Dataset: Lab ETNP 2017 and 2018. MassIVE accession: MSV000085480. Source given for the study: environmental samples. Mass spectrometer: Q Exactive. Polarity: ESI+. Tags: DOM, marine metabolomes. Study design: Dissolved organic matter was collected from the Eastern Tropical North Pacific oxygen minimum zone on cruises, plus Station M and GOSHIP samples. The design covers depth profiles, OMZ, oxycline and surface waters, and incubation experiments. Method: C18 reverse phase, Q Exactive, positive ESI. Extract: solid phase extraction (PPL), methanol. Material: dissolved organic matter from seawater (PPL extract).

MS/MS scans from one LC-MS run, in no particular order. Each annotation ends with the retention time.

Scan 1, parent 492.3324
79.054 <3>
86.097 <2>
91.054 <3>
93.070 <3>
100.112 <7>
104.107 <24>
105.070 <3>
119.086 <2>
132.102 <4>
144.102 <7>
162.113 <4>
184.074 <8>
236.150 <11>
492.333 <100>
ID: lyso-DGTS or lyso-DGTA betaine lipid; LDGTS 18:5; C28H45NO6; [M+H]+. tR 9.6 min.
Assigned peaks: m/z 79.054 C6H7+; m/z 91.054 C7H7+; m/z 93.070 C7H9+; m/z 100.112 C6H14N+; m/z 105.070 C8H9+; m/z 119.086 C9H11+; m/z 132.102 C6H14NO2+; m/z 144.102 C7H14NO2+; m/z 162.113 C7H16NO3+; m/z 236.150 C10H22NO5+; m/z 492.333 C28H46NO6+ precursor

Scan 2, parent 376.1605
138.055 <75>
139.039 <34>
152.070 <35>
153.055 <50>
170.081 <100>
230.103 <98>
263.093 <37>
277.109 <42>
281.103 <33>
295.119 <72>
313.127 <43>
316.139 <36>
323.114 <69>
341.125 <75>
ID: Composition C16H26NO9+; not identified further. tR 3.9 min.
Assigned peaks: m/z 139.039 C7H7O3+; m/z 152.070 C8H10NO2+; m/z 153.055 C8H9O3+; m/z 170.081 C8H12NO3+; m/z 230.103 C10H16NO5+; m/z 281.103 C14H17O6+ loss of C2H9NO3; m/z 316.139 C14H22NO7+ loss of C2H4O2

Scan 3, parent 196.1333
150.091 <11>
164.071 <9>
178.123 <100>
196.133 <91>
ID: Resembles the [M+H]+ spectrum of Dimetofrine (CNCC(O)c1cc(OC)c(O)c(OC)c1, m/z 228.1230); the precursor differs by -O2. Formula C11H17NO2, [M+H]+. Treat the relationship as a lead only. tR 6.1 min.
Assigned peaks: m/z 150.091 C9H12NO+ loss of C2H6O; m/z 178.123 C11H16NO+ loss of H2O; m/z 196.133 C11H18NO2+ precursor

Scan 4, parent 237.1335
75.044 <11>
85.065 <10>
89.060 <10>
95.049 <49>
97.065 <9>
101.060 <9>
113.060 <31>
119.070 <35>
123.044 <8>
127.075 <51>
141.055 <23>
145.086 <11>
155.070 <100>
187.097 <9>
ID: C10H21O6+; most likely C10H20O6 as [M+H]+. No structure assigned. tR 3.5 min.
Assigned peaks: m/z 75.044 C3H7O2+; m/z 85.065 C5H9O+; m/z 89.060 C4H9O2+; m/z 95.049 C6H7O+; m/z 97.065 C6H9O+; m/z 101.060 C5H9O2+; m/z 113.060 C6H9O2+; m/z 119.070 C5H11O3+; m/z 123.044 C7H7O2+; m/z 127.075 C7H11O2+; m/z 141.055 C7H9O3+ loss of C3H12O3; m/z 145.086 C7H13O3+ loss of C3H8O3; m/z 155.070 C8H11O3+ loss of C2H10O3; m/z 187.097 C9H15O4+ loss of CH6O2

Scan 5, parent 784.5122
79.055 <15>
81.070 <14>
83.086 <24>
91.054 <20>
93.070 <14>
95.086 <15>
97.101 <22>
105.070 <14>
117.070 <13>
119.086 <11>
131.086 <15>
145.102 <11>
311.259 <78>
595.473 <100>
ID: Level 3: PG 36:6 | C42H71O10P | [M+NH4]+. tR 10.1 min.
Assigned peaks: m/z 79.055 C6H7+; m/z 81.070 C6H9+; m/z 83.086 C6H11+; m/z 91.054 C7H7+; m/z 93.070 C7H9+; m/z 95.086 C7H11+; m/z 97.101 C7H13+; m/z 105.070 C8H9+; m/z 117.070 C9H9+; m/z 119.086 C9H11+; m/z 131.086 C10H11+; m/z 145.102 C11H13+; m/z 311.259 C19H35O3+; m/z 595.473 C39H63O4+

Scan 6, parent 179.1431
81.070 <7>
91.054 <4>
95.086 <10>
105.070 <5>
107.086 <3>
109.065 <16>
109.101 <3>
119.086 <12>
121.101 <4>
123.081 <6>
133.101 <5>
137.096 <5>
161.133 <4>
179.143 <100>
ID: Composition C12H19O+; not identified further. tR 9.5 min.
Assigned peaks: m/z 81.070 C6H9+ loss of C6H10O; m/z 91.054 C7H7+ loss of C5H12O; m/z 95.086 C7H11+ loss of C5H8O; m/z 105.070 C8H9+ loss of C4H10O; m/z 107.086 C8H11+ loss of C4H8O; m/z 109.065 C7H9O+ loss of C5H10; m/z 109.101 C8H13+ loss of C4H6O; m/z 119.086 C9H11+ loss of C3H8O; m/z 121.101 C9H13+ loss of C3H6O; m/z 123.081 C8H11O+ loss of C4H8; m/z 133.101 C10H13+ loss of C2H6O; m/z 137.096 C9H13O+ loss of C3H6; m/z 161.133 C12H17+ loss of H2O; m/z 179.143 C12H19O+ precursor

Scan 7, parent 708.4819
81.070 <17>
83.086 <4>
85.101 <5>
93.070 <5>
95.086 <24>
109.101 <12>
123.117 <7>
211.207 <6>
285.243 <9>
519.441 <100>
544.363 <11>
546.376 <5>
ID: Fragments are those of a phosphatidylglycerol (or its isomer BMP). Mass fits PG 30:2, C36H67O10P, as [M+NH4]+. Sum composition; the individual chains are not resolved. tR 10.2 min.
Assigned peaks: m/z 81.070 C6H9+; m/z 83.086 C6H11+; m/z 85.101 C6H13+; m/z 93.070 C7H9+; m/z 95.086 C7H11+; m/z 109.101 C8H13+; m/z 123.117 C9H15+; m/z 211.207 C14H27O+; m/z 285.243 C17H33O3+; m/z 519.441 C33H59O4+; m/z 544.363 C25H55NO9P+; m/z 546.376 C25H57NO9P+

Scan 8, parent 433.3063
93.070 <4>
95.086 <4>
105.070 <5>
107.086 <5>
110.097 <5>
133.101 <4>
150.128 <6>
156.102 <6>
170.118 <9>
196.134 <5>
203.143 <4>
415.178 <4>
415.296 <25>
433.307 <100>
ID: Composition C25H41N2O4+; not identified further. tR 5.8 min.
Assigned peaks: m/z 93.070 C7H9+; m/z 95.086 C7H11+; m/z 105.070 C8H9+; m/z 107.086 C8H11+; m/z 110.097 C7H12N+; m/z 133.101 C10H13+; m/z 150.128 C10H16N+; m/z 156.102 C8H14NO2+; m/z 170.118 C9H16NO2+; m/z 196.134 C11H18NO2+; m/z 203.143 C14H19O+; m/z 415.296 C25H39N2O3+ loss of H2O; m/z 433.307 C25H41N2O4+ precursor

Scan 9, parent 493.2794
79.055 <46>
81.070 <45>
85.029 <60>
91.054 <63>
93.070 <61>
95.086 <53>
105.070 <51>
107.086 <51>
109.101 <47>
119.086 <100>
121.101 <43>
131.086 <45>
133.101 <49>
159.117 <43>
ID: Composition C27H41O8+; not identified further. tR 9.8 min.
Assigned peaks: m/z 79.055 C6H7+; m/z 81.070 C6H9+; m/z 85.029 C4H5O2+; m/z 91.054 C7H7+; m/z 93.070 C7H9+; m/z 95.086 C7H11+; m/z 105.070 C8H9+; m/z 107.086 C8H11+; m/z 109.101 C8H13+; m/z 119.086 C9H11+; m/z 121.101 C9H13+; m/z 131.086 C10H11+; m/z 133.101 C10H13+; m/z 159.117 C12H15+

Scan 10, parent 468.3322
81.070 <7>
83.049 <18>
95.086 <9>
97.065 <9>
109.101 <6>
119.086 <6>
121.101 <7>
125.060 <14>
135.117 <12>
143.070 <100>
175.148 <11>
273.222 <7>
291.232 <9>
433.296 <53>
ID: Composition C26H46NO6+; not identified further. tR 11.0 min.
Assigned peaks: m/z 81.070 C6H9+; m/z 83.049 C5H7O+; m/z 95.086 C7H11+; m/z 97.065 C6H9O+; m/z 109.101 C8H13+; m/z 119.086 C9H11+; m/z 121.101 C9H13+; m/z 125.060 C7H9O2+; m/z 135.117 C10H15+; m/z 143.070 C7H11O3+; m/z 175.148 C13H19+; m/z 273.222 C19H29O+; m/z 291.232 C19H31O2+; m/z 433.296 C26H41O5+ loss of H2O + NH3

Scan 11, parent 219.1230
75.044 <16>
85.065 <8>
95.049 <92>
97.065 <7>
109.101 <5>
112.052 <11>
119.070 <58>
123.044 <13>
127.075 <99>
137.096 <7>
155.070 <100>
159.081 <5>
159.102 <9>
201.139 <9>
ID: C10H19O5+; most likely C10H18O5 as [M+H]+. No structure assigned. tR 3.6 min.
Assigned peaks: m/z 75.044 C3H7O2+; m/z 85.065 C5H9O+; m/z 95.049 C6H7O+; m/z 97.065 C6H9O+; m/z 109.101 C8H13+; m/z 119.070 C5H11O3+; m/z 123.044 C7H7O2+ loss of C3H12O3; m/z 127.075 C7H11O2+ loss of C3H8O3; m/z 137.096 C9H13O+ loss of CH6O4; m/z 155.070 C8H11O3+ loss of C2H8O2; m/z 159.102 C8H15O3+ loss of C2H4O2

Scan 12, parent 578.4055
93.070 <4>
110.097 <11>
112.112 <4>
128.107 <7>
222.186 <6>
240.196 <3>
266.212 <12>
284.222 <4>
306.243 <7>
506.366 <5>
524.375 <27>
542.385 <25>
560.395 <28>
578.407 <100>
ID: Composition C33H56NO7+; not identified further. tR 8.6 min.
Assigned peaks: m/z 93.070 C7H9+; m/z 110.097 C7H12N+; m/z 112.112 C7H14N+; m/z 128.107 C7H14NO+; m/z 222.186 C14H24NO+; m/z 240.196 C14H26NO2+; m/z 266.212 C16H28NO2+; m/z 284.222 C16H30NO3+; m/z 306.243 C19H32NO2+; m/z 524.375 C33H50NO4+ loss of 3 H2O; m/z 542.385 C33H52NO5+ loss of 2 H2O; m/z 560.395 C33H54NO6+ loss of H2O; m/z 578.407 C33H56NO7+ precursor

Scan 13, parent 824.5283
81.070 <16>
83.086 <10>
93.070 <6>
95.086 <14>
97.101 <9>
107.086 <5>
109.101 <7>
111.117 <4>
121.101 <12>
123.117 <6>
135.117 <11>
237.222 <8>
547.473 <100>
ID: C41H79NO13P+; most likely C41H75O13P as [M+NH4]+. No structure assigned. tR 10.4 min.
Assigned peaks: m/z 81.070 C6H9+; m/z 83.086 C6H11+; m/z 93.070 C7H9+; m/z 95.086 C7H11+; m/z 97.101 C7H13+; m/z 107.086 C8H11+; m/z 109.101 C8H13+; m/z 111.117 C8H15+; m/z 121.101 C9H13+; m/z 123.117 C9H15+; m/z 135.117 C10H15+; m/z 237.222 C16H29O+; m/z 547.473 C35H63O4+

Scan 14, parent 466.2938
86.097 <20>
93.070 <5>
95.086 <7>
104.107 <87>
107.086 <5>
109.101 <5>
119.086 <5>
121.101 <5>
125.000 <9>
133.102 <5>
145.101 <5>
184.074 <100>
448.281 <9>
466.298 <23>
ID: [M+H]+ of LPC 14:1, C22H44NO7P (rule-based lipid annotation). tR 9.5 min.
Assigned peaks: m/z 86.097 C5H12N+; m/z 93.070 C7H9+; m/z 95.086 C7H11+; m/z 104.107 C5H14NO+; m/z 107.086 C8H11+; m/z 109.101 C8H13+; m/z 119.086 C9H11+; m/z 121.101 C9H13+; m/z 125.000 C2H6O4P+; m/z 133.102 C10H13+; m/z 145.101 C11H13+; m/z 184.074 C5H15NO4P+; m/z 466.298 C22H45NO7P+ precursor

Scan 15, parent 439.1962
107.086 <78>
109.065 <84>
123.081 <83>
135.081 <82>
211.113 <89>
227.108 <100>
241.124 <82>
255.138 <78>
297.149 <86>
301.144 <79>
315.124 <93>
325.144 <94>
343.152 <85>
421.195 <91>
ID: Composition C22H31O9+; not identified further. Another ion of the same compound would help confirm this. tR 6.0 min.
Assigned peaks: m/z 107.086 C8H11+; m/z 109.065 C7H9O+; m/z 123.081 C8H11O+; m/z 135.081 C9H11O+; m/z 211.113 C15H15O+; m/z 227.108 C15H15O2+; m/z 255.138 C17H19O2+; m/z 297.149 C19H21O3+; m/z 301.144 C18H21O4+; m/z 325.144 C20H21O4+

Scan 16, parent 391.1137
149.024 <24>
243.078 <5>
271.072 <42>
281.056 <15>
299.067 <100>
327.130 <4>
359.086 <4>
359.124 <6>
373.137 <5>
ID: C18H19N2O8+; most likely C18H18N2O8 as [M+H]+. No structure assigned. tR 4.2 min.
Assigned peaks: m/z 149.024 C8H5O3+; m/z 271.072 C14H11N2O4+; m/z 281.056 C15H9N2O4+; m/z 299.067 C15H11N2O5+ loss of C3H8O3
